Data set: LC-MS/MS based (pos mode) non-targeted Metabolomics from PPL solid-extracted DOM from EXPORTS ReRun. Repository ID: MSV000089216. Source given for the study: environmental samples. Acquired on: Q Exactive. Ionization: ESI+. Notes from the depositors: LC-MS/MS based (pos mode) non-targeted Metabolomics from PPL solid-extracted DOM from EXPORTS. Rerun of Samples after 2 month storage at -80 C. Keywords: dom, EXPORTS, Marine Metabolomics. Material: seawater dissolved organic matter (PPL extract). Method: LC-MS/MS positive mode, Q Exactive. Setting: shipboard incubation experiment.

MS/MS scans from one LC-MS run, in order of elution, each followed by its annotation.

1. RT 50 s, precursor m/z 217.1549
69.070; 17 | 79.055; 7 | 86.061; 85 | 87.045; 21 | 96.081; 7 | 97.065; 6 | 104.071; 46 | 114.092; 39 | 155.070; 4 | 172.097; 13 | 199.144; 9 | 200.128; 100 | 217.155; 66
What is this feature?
C10H21N2O3+; most likely C10H20N2O3 as [M+H]+. No structure assigned. Class: Carboxylic acids and derivatives. (p = 0.98).
Chance of each structure for C10H20N2O3 [M+H]+: 4-(6-aminohexanoylamino)butanoic acid, NCCCCCC(=O)NCCCC(=O)O (in silico), p=0.17; not listed, p=0.83
Peak assignments: 217.155 precursor; 200.128 C10H18NO3+ loss of NH3; 199.144 C10H19N2O2+ loss of H2O; 172.097 C8H14NO3+ loss of C2H7N; 114.092 C6H12NO+ loss of C4H9NO2; 104.071 C4H10NO2+ loss of C6H11NO; 97.065 C6H9O+ loss of C4H12N2O2; 96.081 C6H10N+ loss of C4H11NO3; 87.045 C4H7O2+ loss of C6H14N2O; 86.061 C4H8NO+ loss of C6H13NO2; 79.055 C6H7+ loss of C4H14N2O3; 69.070 C5H9+ loss of C5H12N2O3

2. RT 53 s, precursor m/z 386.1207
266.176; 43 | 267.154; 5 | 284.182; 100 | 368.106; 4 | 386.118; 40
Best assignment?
Unknown.

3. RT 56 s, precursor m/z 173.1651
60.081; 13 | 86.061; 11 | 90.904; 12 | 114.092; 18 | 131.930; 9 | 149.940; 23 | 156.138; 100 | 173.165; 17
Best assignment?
C9H21N2O+; most likely C9H20N2O as [M+H]+. No structure assigned. (p = 0.99).
Peak assignments: 173.165 precursor; 156.138 C9H18NO+ loss of NH3; 114.092 C6H12NO+ loss of C3H9N; 86.061 C4H8NO+ loss of C5H13N; 60.081 C3H10N+ loss of C6H11NO

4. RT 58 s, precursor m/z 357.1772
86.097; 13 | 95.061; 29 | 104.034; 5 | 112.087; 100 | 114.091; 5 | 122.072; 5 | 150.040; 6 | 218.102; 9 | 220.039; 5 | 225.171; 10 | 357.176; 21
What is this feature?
C15H25N4O6+; most likely C15H24N4O6 as [M+H]+. No structure assigned. Class: Carboxylic acids and derivatives. (p = 0.98).
Chance of each structure for C15H24N4O6 [M+H]+: CCC(C)C(NC(=O)C(O)C(O)C(=O)O)C(=O)NCCc1cnc[nH]1 (in silico), p=0.15; not listed, p=0.85
Peak assignments: 357.176 precursor; 225.171 C11H21N4O+ loss of C4H4O5; 150.040 C4H8NO5+; 122.072 C6H8N3+; 112.087 C5H10N3+; 104.034 C3H6NO3+; 95.061 C5H7N2+; 86.097 C5H12N+

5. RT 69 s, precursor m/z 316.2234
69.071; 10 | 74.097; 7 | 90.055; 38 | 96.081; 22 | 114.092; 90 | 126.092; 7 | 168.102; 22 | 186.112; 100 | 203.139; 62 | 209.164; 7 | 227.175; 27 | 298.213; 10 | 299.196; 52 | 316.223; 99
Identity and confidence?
C15H30N3O4+; most likely C15H29N3O4 as [M+H]+. No structure assigned. Class: Carboxylic acids and derivatives. (p = 0.97).
Chance of each structure for C15H29N3O4 [M+H]+: NCCCCCC(=O)NCCCCCC(=O)NCCC(=O)O (in silico), p=0.21; not listed, p=0.79
Peak assignments: 316.223 precursor; 298.213 C15H28N3O3+ loss of H2O; 227.175 C12H23N2O2+ loss of C3H7NO2; 203.139 C9H19N2O3+ loss of C6H11NO; 186.112 C9H16NO3+ loss of C6H14N2O; 168.102 C9H14NO2+ loss of C6H16N2O2; 126.092 C7H12NO+ loss of C8H18N2O3; 114.092 C6H12NO+; 96.081 C6H10N+; 90.055 C3H8NO2+; 74.097 C4H12N+; 69.071 C5H9+

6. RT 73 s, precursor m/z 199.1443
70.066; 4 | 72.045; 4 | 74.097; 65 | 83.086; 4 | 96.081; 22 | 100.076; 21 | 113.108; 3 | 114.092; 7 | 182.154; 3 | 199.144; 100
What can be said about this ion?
Ion formula C10H19N2O2+; adduct and structure open. (p = 0.97).
Peak assignments: 199.144 precursor; 114.092 C6H12NO+ loss of C4H7NO; 113.108 C6H13N2+ loss of C4H6O2; 100.076 C5H10NO+ loss of C5H9NO; 96.081 C6H10N+ loss of C4H9NO2; 83.086 C6H11+ loss of C4H8N2O2; 74.097 C4H12N+ loss of C6H7NO2; 72.045 C3H6NO+ loss of C7H13NO; 70.066 C4H8N+ loss of C6H11NO2

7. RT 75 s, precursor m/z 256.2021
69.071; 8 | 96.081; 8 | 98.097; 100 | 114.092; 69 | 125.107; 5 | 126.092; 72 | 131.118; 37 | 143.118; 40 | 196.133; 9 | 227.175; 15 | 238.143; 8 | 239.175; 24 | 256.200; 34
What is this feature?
Ion formula C13H26N3O2+; adduct and structure open. (p = 0.94).
Peak assignments: 256.200 precursor; 239.175 C13H23N2O2+ loss of NH3; 143.118 C7H15N2O+ loss of C6H11NO; 131.118 C6H15N2O+ loss of C7H11NO; 126.092 C7H12NO+ loss of C6H14N2O; 125.107 C7H13N2+ loss of C6H13NO2; 114.092 C6H12NO+ loss of C7H14N2O; 98.097 C6H12N+ loss of C7H14N2O2; 96.081 C6H10N+ loss of C7H16N2O2; 69.071 C5H9+ loss of C8H17N3O2

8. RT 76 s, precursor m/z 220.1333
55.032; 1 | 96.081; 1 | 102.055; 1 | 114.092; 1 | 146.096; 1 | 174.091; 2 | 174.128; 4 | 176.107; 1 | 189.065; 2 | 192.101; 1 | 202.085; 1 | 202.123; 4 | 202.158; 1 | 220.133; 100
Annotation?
Ion formula C13H18NO2+; adduct and structure open. (p = 0.99).
Chance of each structure for C13H17NO2 [M+H]+: Pethidinic acid, CN1CCC(C(=O)O)(c2ccccc2)CC1, p=0.24; not listed, p=0.76
Peak assignments: 220.133 precursor; 202.123 C13H16NO+ loss of H2O; 176.107 C11H14NO+ loss of C2H4O; 174.128 C12H16N+ loss of CH2O2; 174.091 C11H12NO+ loss of C2H6O; 114.092 C6H12NO+ loss of C7H6O; 102.055 C4H8NO2+ loss of C9H10; 96.081 C6H10N+ loss of C7H8O2

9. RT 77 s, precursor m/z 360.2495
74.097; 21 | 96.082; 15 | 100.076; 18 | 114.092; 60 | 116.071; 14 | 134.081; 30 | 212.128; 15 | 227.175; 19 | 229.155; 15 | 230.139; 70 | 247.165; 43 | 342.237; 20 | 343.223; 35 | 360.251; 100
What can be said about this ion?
C17H34N3O5+; most likely C17H33N3O5 as [M+H]+. No structure assigned. (p = 0.98).
Peak assignments: 360.251 precursor; 247.165 C11H23N2O4+ loss of C6H11NO; 230.139 C11H20NO4+ loss of C6H14N2O; 229.155 C11H21N2O3+ loss of C6H13NO2; 227.175 C12H23N2O2+ loss of C5H11NO3; 212.128 C11H18NO3+ loss of C6H16N2O2; 134.081 C5H12NO3+; 116.071 C5H10NO2+; 114.092 C6H12NO+; 100.076 C5H10NO+; 96.082 C6H10N+; 74.097 C4H12N+

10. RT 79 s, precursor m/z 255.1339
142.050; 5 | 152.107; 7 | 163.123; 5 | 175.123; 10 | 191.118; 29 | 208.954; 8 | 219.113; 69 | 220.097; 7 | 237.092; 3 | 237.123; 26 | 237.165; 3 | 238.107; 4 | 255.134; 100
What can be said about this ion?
Ion formula C12H19N2O4+; adduct and structure open. (p = 1.00).
Peak assignments: 255.134 precursor; 237.123 C12H17N2O3+ loss of H2O; 220.097 C12H14NO3+ loss of H2O + NH3; 219.113 C12H15N2O2+ loss of 2 H2O; 191.118 C11H15N2O+ loss of CH2O2 + H2O; 175.123 C11H15N2+ loss of CH4O4; 163.123 C10H15N2+ loss of C2H4O4; 152.107 C9H14NO+ loss of C3H5NO3; 142.050 C6H8NO3+ loss of C6H11NO

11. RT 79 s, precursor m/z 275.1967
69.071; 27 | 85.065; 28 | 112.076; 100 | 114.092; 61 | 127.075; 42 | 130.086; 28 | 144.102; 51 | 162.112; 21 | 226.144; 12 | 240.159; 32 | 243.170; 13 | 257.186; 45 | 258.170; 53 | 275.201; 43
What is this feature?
C13H27N2O4+; most likely C13H26N2O4 as [M+H]+. No structure assigned. (p = 0.90).
Peak assignments: 275.201 precursor; 258.170 C13H24NO4+ loss of NH3; 257.186 C13H25N2O3+ loss of H2O; 243.170 C12H23N2O3+ loss of CH4O; 226.144 C12H20NO3+ loss of CH7NO; 162.112 C7H16NO3+ loss of C6H11NO; 144.102 C7H14NO2+ loss of C6H13NO2; 130.086 C6H12NO2+ loss of C7H15NO2; 127.075 C7H11O2+ loss of C6H16N2O2; 114.092 C6H12NO+ loss of C7H15NO3; 112.076 C6H10NO+ loss of C7H17NO3; 85.065 C5H9O+ loss of C8H18N2O3; 69.071 C5H9+

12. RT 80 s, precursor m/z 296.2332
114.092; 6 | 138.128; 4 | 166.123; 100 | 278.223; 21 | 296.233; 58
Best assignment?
Ion formula C16H30N3O2+; adduct and structure open. (p = 0.95).
Peak assignments: 296.233 precursor; 278.223 C16H28N3O+ loss of H2O; 166.123 C10H16NO+ loss of C6H14N2O; 138.128 C9H16N+ loss of C7H14N2O2; 114.092 C6H12NO+ loss of C10H18N2O

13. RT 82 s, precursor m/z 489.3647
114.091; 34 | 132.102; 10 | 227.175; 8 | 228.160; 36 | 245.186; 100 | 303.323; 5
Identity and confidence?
Ion formula C24H49N4O6+; adduct and structure open. (p = 0.99).
Peak assignments: 245.186 C12H25N2O3+; 228.160 C12H22NO3+; 132.102 C6H14NO2+; 114.091 C6H12NO+

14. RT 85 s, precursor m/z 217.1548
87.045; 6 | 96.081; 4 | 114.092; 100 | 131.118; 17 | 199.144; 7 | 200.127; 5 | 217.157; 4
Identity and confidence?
Ion formula C10H21N2O3+; adduct and structure open. (p = 0.99).
Peak assignments: 217.157 precursor; 199.144 C10H19N2O2+ loss of H2O; 131.118 C6H15N2O+ loss of C4H6O2; 114.092 C6H12NO+ loss of C4H9NO2; 96.081 C6H10N+ loss of C4H11NO3; 87.045 C4H7O2+ loss of C6H14N2O

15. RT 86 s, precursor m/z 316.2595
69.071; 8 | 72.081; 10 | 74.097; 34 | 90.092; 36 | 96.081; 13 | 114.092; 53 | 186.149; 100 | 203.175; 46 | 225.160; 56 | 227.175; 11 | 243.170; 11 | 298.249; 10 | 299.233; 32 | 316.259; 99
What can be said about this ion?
Ion C16H34N3O3+; neutral C16H33N3O3, RDBE 2; structure open.
Peak assignments: 316.259 precursor; 298.249 C16H32N3O2+ loss of H2O; 203.175 C10H23N2O2+ loss of C6H11NO; 186.149 C10H20NO2+ loss of C6H14N2O; 114.092 C6H12NO+; 96.081 C6H10N+; 90.092 C4H12NO+; 74.097 C4H12N+; 72.081 C4H10N+; 69.071 C5H9+

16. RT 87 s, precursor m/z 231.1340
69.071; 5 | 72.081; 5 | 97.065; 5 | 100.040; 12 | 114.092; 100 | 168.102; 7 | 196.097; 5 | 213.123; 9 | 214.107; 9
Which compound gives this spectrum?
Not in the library, but it fragments like a known compound (NCCCCNC(=O)CCC(=O)O) offset by +42.0106 = +C2H2O. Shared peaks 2, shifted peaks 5. Ion C10H19N2O4+, neutral C10H18N2O4. The formula is firmer than the structure.
Peak assignments: 196.097 C10H14NO3+ loss of H2O + NH3; 168.102 C9H14NO2+ loss of CH5NO2; 114.092 C6H12NO+ loss of C4H7NO3; 100.040 C4H6NO2+ loss of C6H13NO2; 97.065 C6H9O+ loss of C4H10N2O3; 72.081 C4H10N+ loss of C6H9NO4

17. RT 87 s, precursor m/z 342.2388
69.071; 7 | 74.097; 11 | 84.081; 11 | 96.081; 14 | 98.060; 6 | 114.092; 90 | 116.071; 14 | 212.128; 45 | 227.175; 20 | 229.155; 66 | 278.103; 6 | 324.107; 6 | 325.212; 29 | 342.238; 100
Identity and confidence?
C17H32N3O4+; most likely C17H31N3O4 as [M+H]+. No structure assigned. (p = 0.84).
Peak assignments: 342.238 precursor; 229.155 C11H21N2O3+ loss of C6H11NO; 227.175 C12H23N2O2+ loss of C5H9NO2; 212.128 C11H18NO3+ loss of C6H14N2O; 116.071 C5H10NO2+; 114.092 C6H12NO+; 98.060 C5H8NO+; 96.081 C6H10N+; 84.081 C5H10N+; 74.097 C4H12N+; 69.071 C5H9+

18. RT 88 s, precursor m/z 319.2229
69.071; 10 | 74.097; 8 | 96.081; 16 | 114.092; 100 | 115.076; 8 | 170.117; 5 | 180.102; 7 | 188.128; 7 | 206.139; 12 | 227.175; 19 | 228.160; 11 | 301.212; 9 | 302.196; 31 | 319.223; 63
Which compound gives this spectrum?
C15H31N2O5+; most likely C15H30N2O5 as [M+H]+. No structure assigned. Class: Fatty Acyls. (p = 0.99).
Chance of each structure for C15H30N2O5 [M+H]+: NCCCCCC(=O)NCCCCCC(=O)OCC(O)CO (in silico), p=0.21; not listed, p=0.79
Peak assignments: 319.223 precursor; 302.196 C15H28NO5+ loss of NH3; 228.160 C12H22NO3+ loss of C3H9NO2; 227.175 C12H23N2O2+ loss of C3H8O3; 206.139 C9H20NO4+ loss of C6H11NO; 188.128 C9H18NO3+ loss of C6H13NO2; 170.117 C9H16NO2+ loss of C6H15NO3; 115.076 C6H11O2+; 114.092 C6H12NO+; 96.081 C6H10N+; 74.097 C4H12N+; 69.071 C5H9+

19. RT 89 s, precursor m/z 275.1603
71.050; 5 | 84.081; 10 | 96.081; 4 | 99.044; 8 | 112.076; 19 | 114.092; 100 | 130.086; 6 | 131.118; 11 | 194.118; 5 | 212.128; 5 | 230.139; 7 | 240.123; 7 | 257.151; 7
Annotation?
C12H23N2O5+; most likely C12H22N2O5 as [M+H]+. No structure assigned. (p = 0.81).
Chance of each structure for C12H22N2O5 [M+H]+: 2-(6-aminohexanoylamino)hexanedioic acid, NCCCCCC(=O)NC(CCCC(=O)O)C(=O)O, p=0.10; CC(=O)NCCCCNC(CCCC(=O)O)C(=O)O, p=0.10; not listed, p=0.80
Peak assignments: 257.151 C12H21N2O4+ loss of H2O; 230.139 C11H20NO4+ loss of CH3NO; 212.128 C11H18NO3+ loss of CH5NO2; 194.118 C11H16NO2+ loss of CH7NO3; 131.118 C6H15N2O+ loss of C6H8O4; 130.086 C6H12NO2+ loss of C6H11NO3; 114.092 C6H12NO+ loss of C6H11NO4; 112.076 C6H10NO+ loss of C6H13NO4; 99.044 C5H7O2+ loss of C7H16N2O3; 96.081 C6H10N+ loss of C6H13NO5; 84.081 C5H10N+ loss of C7H13NO5; 71.050 C4H7O+

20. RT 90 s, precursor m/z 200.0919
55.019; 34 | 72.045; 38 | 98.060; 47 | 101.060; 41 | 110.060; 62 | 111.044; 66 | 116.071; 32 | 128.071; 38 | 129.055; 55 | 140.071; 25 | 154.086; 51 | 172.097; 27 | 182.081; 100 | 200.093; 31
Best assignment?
Ion formula C9H14NO4+; adduct and structure open. (p = 1.00).
Peak assignments: 200.093 precursor; 182.081 C9H12NO3+ loss of H2O; 172.097 C8H14NO3+ loss of CO; 154.086 C8H12NO2+ loss of CH2O2; 140.071 C7H10NO2+ loss of C2H4O2; 129.055 C6H9O3+ loss of C3H5NO; 128.071 C6H10NO2+ loss of C3H4O2; 116.071 C5H10NO2+ loss of C4H4O2; 111.044 C6H7O2+ loss of C3H7NO2; 110.060 C6H8NO+ loss of C3H6O3; 101.060 C5H9O2+ loss of C4H5NO2; 98.060 C5H8NO+ loss of C4H6O3; 72.045 C3H6NO+ loss of C6H8O3; 55.019 C3H3O+ loss of C6H11NO3
